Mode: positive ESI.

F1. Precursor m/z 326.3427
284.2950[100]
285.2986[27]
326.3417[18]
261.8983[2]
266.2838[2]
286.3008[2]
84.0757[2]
Ion formula C21H44NO+; adduct and structure open. (p = 0.98). RT = 469 s

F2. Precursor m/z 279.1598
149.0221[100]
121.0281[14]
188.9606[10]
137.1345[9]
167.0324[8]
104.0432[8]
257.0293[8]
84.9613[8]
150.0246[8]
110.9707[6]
Fragment formulas: 167.0324 C8H7O4+, 149.0221 C8H5O3+, 121.0281 C7H5O2+. Likely formula C16H22O4 ([M+H]+, ion C16H23O4+). Likely class: Benzene and substituted derivatives. (p = 0.96). RT = 302 s.
Structure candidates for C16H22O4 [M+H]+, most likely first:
- 0.07 Octyl hydrogen phthalate, CCCCCCCCOC(=O)c1ccccc1C(=O)O
- 0.05 Diisobutyl phthalate, CC(C)COC(=O)c1ccccc1C(=O)OCC(C)C
- 0.88 something else

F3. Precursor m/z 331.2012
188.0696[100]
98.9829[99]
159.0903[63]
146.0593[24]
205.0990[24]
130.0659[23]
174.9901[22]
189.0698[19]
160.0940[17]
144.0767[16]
Fragments: 205.0990 C16H13+, 188.0696 C11H10NO2+, 159.0903 C10H11N2+, 146.0593 C9H8NO+, 130.0659 C9H8N+. Likely formula C19H26N2O3 ([M+H]+, ion C19H27N2O3+). Likely class: Carboxylic acids and derivatives. (p = 0.94). RT = 222 s.
Structure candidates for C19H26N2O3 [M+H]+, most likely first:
- 0.30 Trp-C8:0, CCCCCCCC(=O)NC(Cc1c[nH]c2ccccc12)C(=O)O
- 0.70 something else

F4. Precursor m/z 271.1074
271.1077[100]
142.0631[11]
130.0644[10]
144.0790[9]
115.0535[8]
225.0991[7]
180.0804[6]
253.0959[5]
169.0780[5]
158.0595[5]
Fragment formulas: 142.0631 C10H8N+, 130.0644 C9H8N+. Likely formula C15H14N2O3 ([M+H]+, ion C15H15N2O3+). (p = 0.84). RT = 187 s

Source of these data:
Species: Escherichia coli
Instrument: maXis 4G
Preparation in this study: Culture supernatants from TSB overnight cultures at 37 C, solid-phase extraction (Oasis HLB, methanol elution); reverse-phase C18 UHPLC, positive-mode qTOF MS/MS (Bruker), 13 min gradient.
Extract: solid-phase extraction, methanol eluate
Medium: tryptic soy broth
Material: culture supernatant
Project: AMG Bloom Attack
Tags: bacteria, cultures, bloom
